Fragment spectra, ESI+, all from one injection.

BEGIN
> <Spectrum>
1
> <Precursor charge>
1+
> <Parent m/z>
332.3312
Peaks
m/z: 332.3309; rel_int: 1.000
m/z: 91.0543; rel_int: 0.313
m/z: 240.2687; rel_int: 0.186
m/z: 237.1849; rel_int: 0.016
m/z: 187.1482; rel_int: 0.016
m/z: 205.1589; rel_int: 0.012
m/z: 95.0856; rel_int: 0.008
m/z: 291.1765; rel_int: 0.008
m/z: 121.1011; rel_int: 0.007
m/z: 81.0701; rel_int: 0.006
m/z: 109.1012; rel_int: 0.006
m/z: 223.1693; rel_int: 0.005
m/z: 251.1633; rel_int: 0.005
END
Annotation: Ion formula C23H42N+; adduct and structure open. Likely class: Benzene and substituted derivatives. Estimated probability 1.00. It comes off at 10.1 min.
Peak assignments: 332.3309: C23H42N+ precursor | 240.2687: C16H34N+ (C7H8 lost) | 91.0543: C7H7+

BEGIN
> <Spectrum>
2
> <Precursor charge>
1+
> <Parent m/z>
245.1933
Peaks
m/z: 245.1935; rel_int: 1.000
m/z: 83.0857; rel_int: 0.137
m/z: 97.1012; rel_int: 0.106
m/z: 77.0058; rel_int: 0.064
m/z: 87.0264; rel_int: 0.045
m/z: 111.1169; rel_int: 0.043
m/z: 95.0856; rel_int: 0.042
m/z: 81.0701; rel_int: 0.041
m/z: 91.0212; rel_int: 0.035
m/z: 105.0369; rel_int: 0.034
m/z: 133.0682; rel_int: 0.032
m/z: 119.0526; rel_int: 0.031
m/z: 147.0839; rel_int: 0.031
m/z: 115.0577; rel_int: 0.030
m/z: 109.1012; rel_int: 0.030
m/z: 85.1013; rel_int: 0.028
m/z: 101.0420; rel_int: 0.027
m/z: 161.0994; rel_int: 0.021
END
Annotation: C14H29OS+; most likely C14H28OS as [M+H]+. No structure assigned. Estimated probability 0.90. It comes off at 10.3 min.
Peak assignments: 245.1935: C14H29OS+ precursor | 161.0994: C8H17OS+ (C6H12 lost) | 147.0839: C7H15OS+ (C7H14 lost) | 133.0682: C6H13OS+ | 119.0526: C5H11OS+ | 115.0577: C6H11S+ | 111.1169: C8H15+ | 109.1012: C8H13+ | 105.0369: C4H9OS+ | 101.0420: C5H9S+ | 97.1012: C7H13+ | 95.0856: C7H11+ | 91.0212: C3H7OS+ | 87.0264: C4H7S+ | 85.1013: C6H13+ | 83.0857: C6H11+ | 81.0701: C6H9+ | 77.0058: C2H5OS+

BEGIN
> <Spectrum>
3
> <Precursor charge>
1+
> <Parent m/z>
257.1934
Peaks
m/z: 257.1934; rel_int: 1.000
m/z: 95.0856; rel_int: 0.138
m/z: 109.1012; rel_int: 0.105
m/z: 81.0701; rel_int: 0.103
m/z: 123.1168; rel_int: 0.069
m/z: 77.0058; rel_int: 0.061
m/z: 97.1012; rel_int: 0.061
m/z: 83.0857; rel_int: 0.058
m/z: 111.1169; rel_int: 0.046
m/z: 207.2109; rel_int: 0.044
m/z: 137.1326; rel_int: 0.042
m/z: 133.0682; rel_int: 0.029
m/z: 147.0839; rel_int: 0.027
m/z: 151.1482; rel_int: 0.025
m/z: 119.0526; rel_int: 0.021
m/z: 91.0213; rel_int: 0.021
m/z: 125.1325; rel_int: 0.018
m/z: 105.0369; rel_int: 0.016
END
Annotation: Ion formula C15H29OS+; adduct and structure open. Estimated probability 0.95. It comes off at 10.4 min.
Peak assignments: 257.1934: C15H29OS+ precursor | 207.2109: C15H27+ (H2OS lost) | 151.1482: C11H19+ | 147.0839: C7H15OS+ | 137.1326: C10H17+ | 133.0682: C6H13OS+ | 125.1325: C9H17+ | 123.1168: C9H15+ | 119.0526: C5H11OS+ | 111.1169: C8H15+ | 109.1012: C8H13+ | 105.0369: C4H9OS+ | 97.1012: C7H13+ | 95.0856: C7H11+ | 91.0213: C3H7OS+ | 83.0857: C6H11+ | 81.0701: C6H9+ | 77.0058: C2H5OS+

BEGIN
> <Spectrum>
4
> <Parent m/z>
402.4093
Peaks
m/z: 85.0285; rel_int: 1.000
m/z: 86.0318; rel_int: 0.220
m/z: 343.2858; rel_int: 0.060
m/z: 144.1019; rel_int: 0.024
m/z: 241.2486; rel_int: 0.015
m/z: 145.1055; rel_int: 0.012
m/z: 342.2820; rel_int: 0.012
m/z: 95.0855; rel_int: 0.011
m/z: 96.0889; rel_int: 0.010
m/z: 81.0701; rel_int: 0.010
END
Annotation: No annotation. It comes off at 10.3 min.

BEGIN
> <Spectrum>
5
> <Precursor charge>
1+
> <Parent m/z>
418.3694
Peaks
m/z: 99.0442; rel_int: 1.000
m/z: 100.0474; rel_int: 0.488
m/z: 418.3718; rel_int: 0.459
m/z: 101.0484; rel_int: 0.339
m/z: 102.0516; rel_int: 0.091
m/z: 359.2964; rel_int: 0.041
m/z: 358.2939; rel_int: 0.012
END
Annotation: No annotation. It comes off at 10.2 min.

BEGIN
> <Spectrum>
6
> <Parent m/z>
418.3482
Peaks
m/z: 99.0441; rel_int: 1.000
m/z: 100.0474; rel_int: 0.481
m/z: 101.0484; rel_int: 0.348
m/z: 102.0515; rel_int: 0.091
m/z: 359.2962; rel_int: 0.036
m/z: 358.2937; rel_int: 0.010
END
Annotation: Unknown. It comes off at 10.2 min.

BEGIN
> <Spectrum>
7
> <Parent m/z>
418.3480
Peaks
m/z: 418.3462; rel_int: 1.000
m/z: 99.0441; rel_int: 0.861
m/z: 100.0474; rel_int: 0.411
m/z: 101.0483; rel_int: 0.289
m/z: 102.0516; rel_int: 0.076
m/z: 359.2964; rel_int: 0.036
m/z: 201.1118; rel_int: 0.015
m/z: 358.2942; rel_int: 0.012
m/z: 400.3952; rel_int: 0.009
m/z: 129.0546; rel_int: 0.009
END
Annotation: No confident match or formula. It comes off at 10.3 min.

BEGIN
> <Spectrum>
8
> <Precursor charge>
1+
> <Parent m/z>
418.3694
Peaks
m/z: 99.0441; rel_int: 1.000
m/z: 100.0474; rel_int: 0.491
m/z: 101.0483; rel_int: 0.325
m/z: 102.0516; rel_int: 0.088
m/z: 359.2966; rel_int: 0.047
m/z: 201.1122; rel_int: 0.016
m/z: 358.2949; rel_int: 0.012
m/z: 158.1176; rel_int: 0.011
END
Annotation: Not annotated. It comes off at 10.3 min.

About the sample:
Source given for the study: environmental samples
Instrument: Q Exactive
Study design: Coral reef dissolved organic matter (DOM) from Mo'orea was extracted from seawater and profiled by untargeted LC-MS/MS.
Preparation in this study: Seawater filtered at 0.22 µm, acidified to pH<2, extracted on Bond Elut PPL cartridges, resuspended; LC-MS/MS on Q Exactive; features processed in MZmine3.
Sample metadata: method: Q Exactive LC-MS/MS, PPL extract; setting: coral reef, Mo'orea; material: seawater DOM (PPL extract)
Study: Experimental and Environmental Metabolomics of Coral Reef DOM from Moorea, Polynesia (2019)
